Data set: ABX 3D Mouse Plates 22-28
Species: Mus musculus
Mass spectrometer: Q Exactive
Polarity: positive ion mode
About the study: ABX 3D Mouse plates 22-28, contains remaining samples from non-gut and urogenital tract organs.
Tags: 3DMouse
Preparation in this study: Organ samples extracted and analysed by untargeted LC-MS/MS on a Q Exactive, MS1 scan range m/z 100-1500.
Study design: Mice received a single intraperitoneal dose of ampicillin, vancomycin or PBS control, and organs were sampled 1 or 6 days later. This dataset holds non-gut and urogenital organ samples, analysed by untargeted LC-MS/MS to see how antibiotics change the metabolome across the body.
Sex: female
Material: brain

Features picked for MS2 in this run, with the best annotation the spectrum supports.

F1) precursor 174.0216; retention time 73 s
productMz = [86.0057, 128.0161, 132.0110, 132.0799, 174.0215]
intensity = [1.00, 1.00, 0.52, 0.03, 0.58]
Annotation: Likely formula C6H7NO3S ([M+H]+, ion C6H8NO3S+). Confidence 0.78.
Peaks:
86.0057: C3H4NS+ loss of C3H4O3
128.0161: C5H6NOS+ loss of CH2O2
132.0110: C4H6NO2S+ loss of C2H2O
174.0215: precursor
Ranked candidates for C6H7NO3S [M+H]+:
CC(=O)C1=NC(C(=O)O)CS1 (in silico) (21%)
7-oxo-4-thia-1-azabicyclo[3.2.0]heptane-2-carboxylic acid, O=C(O)C1CSC2CC(=O)N21 (7%)
other (72%)

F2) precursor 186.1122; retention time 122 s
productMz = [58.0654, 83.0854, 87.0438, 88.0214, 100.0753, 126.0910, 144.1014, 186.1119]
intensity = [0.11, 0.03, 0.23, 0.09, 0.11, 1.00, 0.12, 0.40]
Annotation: Tentative composition C9H16NO3+. Confidence 0.59.
Peaks:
58.0654: C3H8N+
87.0438: C4H7O2+ loss of C5H9NO
100.0753: C5H10NO+ loss of C4H6O2
126.0910: C7H12NO+ loss of C2H4O2
144.1014: C7H14NO2+ loss of C2H2O
186.1119: precursor

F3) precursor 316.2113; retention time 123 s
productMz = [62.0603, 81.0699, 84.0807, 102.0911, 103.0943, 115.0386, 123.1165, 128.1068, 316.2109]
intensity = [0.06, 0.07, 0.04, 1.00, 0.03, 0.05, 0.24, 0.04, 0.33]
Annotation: Likely formula C16H29NO5 ([M+H]+, ion C16H30NO5+). Confidence 0.91.
Peaks:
62.0603: C2H8NO+
81.0699: C6H9+
102.0911: C5H12NO+
115.0386: C5H7O3+
123.1165: C9H15+
128.1068: C7H14NO+
316.2109: precursor
Ranked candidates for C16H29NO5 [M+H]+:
COC(=O)CCC(=O)OCCN1C(C)(C)CC(O)CC1(C)C (11%)
CC1(C)CC(OC(=O)CCCC(=O)O)CC(C)(C)N1CCO (in silico) (3%)
COC(=O)CCC(=O)OC1CC(C)(C)N(CCO)C(C)(C)C1 (in silico) (3%)
other (83%)

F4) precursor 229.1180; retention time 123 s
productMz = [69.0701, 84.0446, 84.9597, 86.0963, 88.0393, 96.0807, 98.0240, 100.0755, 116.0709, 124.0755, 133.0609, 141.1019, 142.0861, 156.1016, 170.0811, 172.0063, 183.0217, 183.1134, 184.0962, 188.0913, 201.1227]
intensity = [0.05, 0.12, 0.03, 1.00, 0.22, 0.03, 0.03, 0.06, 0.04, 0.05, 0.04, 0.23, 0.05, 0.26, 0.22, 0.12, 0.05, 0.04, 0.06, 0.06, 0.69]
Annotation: Composition C10H17N2O4+; not identified further. Confidence 1.00.
Peaks:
69.0701: C5H9+
84.0446: C4H6NO+
86.0963: C5H12N+
88.0393: C3H6NO2+
100.0755: C5H10NO+
116.0709: C5H10NO2+
124.0755: C7H10NO+
133.0609: C4H9N2O3+ loss of C6H8O
141.1019: C7H13N2O+ loss of C3H4O3
142.0861: C7H12NO2+ loss of C3H5NO2
156.1016: C8H14NO2+ loss of C2H3NO2
170.0811: C8H12NO3+ loss of C2H5NO
184.0962: C9H14NO3+ loss of CH3NO
188.0913: C8H14NO4+ loss of C2H3N
201.1227: C9H17N2O3+ loss of CO

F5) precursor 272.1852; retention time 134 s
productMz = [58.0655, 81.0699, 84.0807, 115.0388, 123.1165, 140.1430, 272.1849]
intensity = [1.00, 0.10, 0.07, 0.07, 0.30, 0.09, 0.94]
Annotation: Likely formula C14H25NO4 ([M+H]+, ion C14H26NO4+). Confidence 0.98.
Peaks:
58.0655: C3H8N+
81.0699: C6H9+
84.0807: C5H10N+
115.0388: C5H7O3+
123.1165: C9H15+
140.1430: C9H18N+
272.1849: precursor
Ranked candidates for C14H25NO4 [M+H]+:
COC(=O)CCC(=O)OC1CC(C)(C)NC(C)(C)C1 (25%)
CC1(C)CC(OC(=O)CCCC(=O)O)CC(C)(C)N1 (23%)
CC(CC(=O)OC1CC(C)(C)NC(C)(C)C1)C(=O)O (4%)
other (48%)

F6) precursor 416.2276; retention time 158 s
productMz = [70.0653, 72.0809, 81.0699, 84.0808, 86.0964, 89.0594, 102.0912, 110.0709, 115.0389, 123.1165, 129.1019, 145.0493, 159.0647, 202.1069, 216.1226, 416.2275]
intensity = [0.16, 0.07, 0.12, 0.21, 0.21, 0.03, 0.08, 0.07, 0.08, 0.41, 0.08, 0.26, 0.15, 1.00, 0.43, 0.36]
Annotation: Likely formula C20H33NO8 ([M+H]+, ion C20H34NO8+). Confidence 0.92.
Peaks:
70.0653: C4H8N+
72.0809: C4H10N+
81.0699: C6H9+
84.0808: C5H10N+
86.0964: C5H12N+
102.0912: C5H12NO+
115.0389: C5H7O3+
123.1165: C9H15+
145.0493: C6H9O4+
159.0647: C7H11O4+
202.1069: C9H16NO4+
216.1226: C10H18NO4+
416.2275: precursor
Ranked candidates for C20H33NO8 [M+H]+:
COC(=O)CCC(=O)OC1CC(C)(C)N(CCOC(=O)CCC(=O)O)C(C)(C)C1 (in silico) (21%)
other (79%)

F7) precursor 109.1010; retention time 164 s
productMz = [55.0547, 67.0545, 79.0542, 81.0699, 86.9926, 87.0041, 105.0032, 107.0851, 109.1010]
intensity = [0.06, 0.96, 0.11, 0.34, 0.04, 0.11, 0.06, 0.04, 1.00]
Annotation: Composition C8H13+; not identified further. Confidence 1.00.
Peaks:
55.0547: C4H7+ loss of C4H6
67.0545: C5H7+ loss of C3H6
79.0542: C6H7+ loss of C2H6
81.0699: C6H9+ loss of C2H4
109.1010: precursor

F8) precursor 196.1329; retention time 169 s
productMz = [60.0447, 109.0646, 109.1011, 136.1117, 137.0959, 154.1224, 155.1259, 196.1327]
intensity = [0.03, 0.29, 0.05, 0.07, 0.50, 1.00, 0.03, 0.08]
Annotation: Composition C11H18NO2+; not identified further. Confidence 1.00.
Peaks:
109.0646: C7H9O+ loss of C4H9NO
109.1011: C8H13+ loss of C3H5NO2
136.1117: C9H14N+ loss of C2H4O2
137.0959: C9H13O+ loss of C2H5NO
154.1224: C9H16NO+ loss of C2H2O
196.1327: precursor

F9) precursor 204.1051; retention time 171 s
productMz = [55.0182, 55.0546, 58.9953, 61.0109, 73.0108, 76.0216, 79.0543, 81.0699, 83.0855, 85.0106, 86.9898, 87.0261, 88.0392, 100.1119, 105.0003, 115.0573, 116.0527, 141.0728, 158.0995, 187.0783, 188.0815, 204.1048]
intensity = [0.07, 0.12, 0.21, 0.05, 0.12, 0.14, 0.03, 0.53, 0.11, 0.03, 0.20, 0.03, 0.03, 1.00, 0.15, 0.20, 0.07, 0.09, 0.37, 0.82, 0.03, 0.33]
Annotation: Composition C9H18NO2S+; not identified further. Confidence 1.00.
Peaks:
55.0182: C3H3O+
55.0546: C4H7+
58.9953: C2H3S+
61.0109: C2H5S+
73.0108: C3H5S+
76.0216: C2H6NS+
81.0699: C6H9+
83.0855: C6H11+
86.9898: C3H3OS+
100.1119: C6H14N+
105.0003: C3H5O2S+ loss of C6H13N
115.0573: C6H11S+ loss of C3H7NO2
116.0527: C5H10NS+ loss of C4H8O2
141.0728: C8H13S+ loss of CH5NO2
158.0995: C8H16NS+ loss of CH2O2
187.0783: C9H15O2S+ loss of NH3
204.1048: precursor

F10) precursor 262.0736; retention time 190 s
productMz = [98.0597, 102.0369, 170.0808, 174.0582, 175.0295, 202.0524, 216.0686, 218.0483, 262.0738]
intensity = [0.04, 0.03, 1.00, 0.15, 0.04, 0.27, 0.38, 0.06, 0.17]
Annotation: Tentative composition C10H16NO5S+. Confidence 0.75.
Peaks:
170.0808: C8H12NO3+ loss of C2H4O2S
174.0582: C7H12NO2S+ loss of C3H4O3
202.0524: C8H12NO3S+ loss of C2H4O2
216.0686: C9H14NO3S+ loss of CH2O2
218.0483: C8H12NO4S+ loss of C2H4O
262.0738: precursor

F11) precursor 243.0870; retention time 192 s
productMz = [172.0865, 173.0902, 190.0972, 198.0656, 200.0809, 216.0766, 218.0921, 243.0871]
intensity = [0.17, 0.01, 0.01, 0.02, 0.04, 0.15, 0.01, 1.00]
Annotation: [M+H]+ of lumichrome (C12H10N4O2); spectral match. Cc1cc2nc3nc(O)nc(O)c3nc2cc1C.
Peaks:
172.0865: C10H10N3+ loss of C2HNO2
198.0656: C11H8N3O+ loss of CH3NO
200.0809: C11H10N3O+ loss of HNCO
216.0766: C11H10N3O2+ loss of HCN
243.0871: precursor

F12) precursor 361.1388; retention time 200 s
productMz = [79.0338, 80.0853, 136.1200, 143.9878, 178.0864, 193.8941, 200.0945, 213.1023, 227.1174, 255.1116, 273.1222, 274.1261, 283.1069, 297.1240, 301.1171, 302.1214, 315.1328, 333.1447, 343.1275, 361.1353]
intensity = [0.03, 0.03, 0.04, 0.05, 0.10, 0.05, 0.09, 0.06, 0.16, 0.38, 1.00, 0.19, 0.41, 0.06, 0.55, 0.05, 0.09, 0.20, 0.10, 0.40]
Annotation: Likely formula C18H20N2O6 ([M+H]+, ion C18H21N2O6+). Confidence 0.96.
Peaks:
178.0864: C10H12NO2+
213.1023: C13H13N2O+
227.1174: C14H15N2O+
255.1116: C15H15N2O2+
273.1222: C15H17N2O3+ loss of C3H4O3
283.1069: C16H15N2O3+ loss of C2H6O3
301.1171: C16H17N2O4+ loss of C2H4O2
315.1328: C17H19N2O4+ loss of CH2O2
333.1447: C17H21N2O5+ loss of CO
343.1275: C18H19N2O5+ loss of H2O
361.1353: precursor
Ranked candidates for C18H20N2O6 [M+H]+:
CC1=C(CCC(=O)O)C(=Cc2[nH]c(C=O)c(C)c2CCC(=O)O)NC1=O (in silico) (9%)
Cc1c(-c2[nH]c(C=O)c(CCC(=O)O)c2C)[nH]c(C=O)c1CCC(=O)O (in silico) (3%)
Cc1c(C=O)[nH]c(-c2[nH]c(C=O)c(C)c2CCC(=O)O)c1CCC(=O)O (in silico) (3%)
other (85%)

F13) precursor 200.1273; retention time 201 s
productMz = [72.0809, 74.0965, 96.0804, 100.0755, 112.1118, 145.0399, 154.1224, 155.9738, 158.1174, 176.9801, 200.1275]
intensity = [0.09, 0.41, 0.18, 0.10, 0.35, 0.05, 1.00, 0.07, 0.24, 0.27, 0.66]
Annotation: Likely formula C10H17NO3 ([M+H]+, ion C10H18NO3+). Likely class: Carboxylic acids and derivatives. Confidence 0.97.
Peaks:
72.0809: C4H10N+
74.0965: C4H12N+
96.0804: C6H10N+
100.0755: C5H10NO+
112.1118: C7H14N+ loss of C3H4O3
154.1224: C9H16NO+ loss of CH2O2
158.1174: C8H16NO2+ loss of C2H2O
200.1275: precursor
Ranked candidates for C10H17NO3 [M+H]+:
CC(=O)CC(C)=NC(C(=O)O)C(C)C (in silico) (15%)
other (85%)

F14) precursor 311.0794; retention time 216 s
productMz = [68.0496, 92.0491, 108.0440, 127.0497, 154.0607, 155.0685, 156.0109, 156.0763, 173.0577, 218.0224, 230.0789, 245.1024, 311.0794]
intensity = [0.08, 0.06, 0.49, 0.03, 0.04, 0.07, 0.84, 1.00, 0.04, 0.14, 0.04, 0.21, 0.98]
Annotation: Sulfadimethoxine, C12H14N4O4S, [M+H]+, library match (level 2). SMILES COc1cc(NS(=O)(=O)c2ccc(N)cc2)nc(OC)n1 The isomer Sulfadoxine (COc1ncnc(NS(=O)(=O)c2ccc(N)cc2)c1OC) fits about as well.
Peaks:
92.0491: C6H6N+
108.0440: C6H6NO+
127.0497: C5H7N2O2+
154.0607: C6H8N3O2+
156.0109: C6H6NO2S+
156.0763: C6H10N3O2+
218.0224: C6H8N3O4S+ loss of C6H7N
245.1024: C12H13N4O2+ loss of H2O2S
311.0794: precursor

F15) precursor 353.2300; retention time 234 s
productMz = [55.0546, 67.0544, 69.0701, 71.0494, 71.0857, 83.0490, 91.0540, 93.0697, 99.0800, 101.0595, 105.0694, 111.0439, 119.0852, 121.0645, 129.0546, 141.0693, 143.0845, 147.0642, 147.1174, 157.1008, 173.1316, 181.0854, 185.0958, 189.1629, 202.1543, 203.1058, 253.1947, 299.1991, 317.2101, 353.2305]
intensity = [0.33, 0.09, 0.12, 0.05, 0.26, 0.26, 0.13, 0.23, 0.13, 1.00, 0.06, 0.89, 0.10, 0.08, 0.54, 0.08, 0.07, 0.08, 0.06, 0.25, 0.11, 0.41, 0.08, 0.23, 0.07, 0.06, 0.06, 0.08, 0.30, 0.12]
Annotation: Composition C20H33O5+; not identified further. Confidence 1.00.
Peaks:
55.0546: C4H7+
67.0544: C5H7+
69.0701: C5H9+
71.0494: C4H7O+
71.0857: C5H11+
83.0490: C5H7O+
91.0540: C7H7+
93.0697: C7H9+
99.0800: C6H11O+
101.0595: C5H9O2+
105.0694: C8H9+
111.0439: C6H7O2+
119.0852: C9H11+
121.0645: C8H9O+
129.0546: C6H9O3+
141.0693: C11H9+
143.0845: C11H11+
147.0642: C6H11O4+
147.1174: C11H15+
157.1008: C12H13+
173.1316: C13H17+
181.0854: C10H13O3+
185.0958: C13H13O+
189.1629: C14H21+
253.1947: C19H25+
299.1991: C20H27O2+ loss of 3 H2O
317.2101: C20H29O3+ loss of 2 H2O
353.2305: precursor

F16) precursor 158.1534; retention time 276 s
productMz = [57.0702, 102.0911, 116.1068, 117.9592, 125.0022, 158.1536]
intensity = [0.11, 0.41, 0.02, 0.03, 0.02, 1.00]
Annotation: Likely formula C9H19NO ([M+H]+, ion C9H20NO+). Confidence 0.97.
Peaks:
57.0702: C4H9+
102.0911: C5H12NO+ loss of C4H8
158.1536: precursor

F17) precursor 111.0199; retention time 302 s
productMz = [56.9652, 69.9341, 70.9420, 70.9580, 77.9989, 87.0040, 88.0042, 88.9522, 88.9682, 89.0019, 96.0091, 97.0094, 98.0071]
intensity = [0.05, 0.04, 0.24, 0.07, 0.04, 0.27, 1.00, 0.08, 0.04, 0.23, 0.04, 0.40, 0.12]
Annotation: Unassigned.

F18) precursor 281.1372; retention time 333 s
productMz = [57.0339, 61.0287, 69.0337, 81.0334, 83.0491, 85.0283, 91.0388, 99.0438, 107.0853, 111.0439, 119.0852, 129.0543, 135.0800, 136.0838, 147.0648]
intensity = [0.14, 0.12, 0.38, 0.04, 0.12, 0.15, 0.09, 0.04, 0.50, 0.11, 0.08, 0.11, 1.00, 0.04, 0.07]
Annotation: Composition C15H21O5+; not identified further. Confidence 1.00.
Peaks:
57.0339: C3H5O+
61.0287: C2H5O2+
69.0337: C4H5O+
81.0334: C5H5O+
83.0491: C5H7O+
85.0283: C4H5O2+
91.0388: C3H7O3+
99.0438: C5H7O2+
107.0853: C8H11+
111.0439: C6H7O2+
119.0852: C9H11+
129.0543: C6H9O3+
135.0800: C9H11O+
147.0648: C6H11O4+
Ranked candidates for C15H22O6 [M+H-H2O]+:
Cc1ccc(C2OC(CO)C(O)C(C(O)CO)O2)cc1C (27%)
Cc1ccc(C2OCC(O)C(C(O)C(O)CO)O2)cc1C (9%)
Cc1ccc(C2OCC(O)C(C(O)C(O)CO)O2)c(C)c1 (7%)
other (57%)
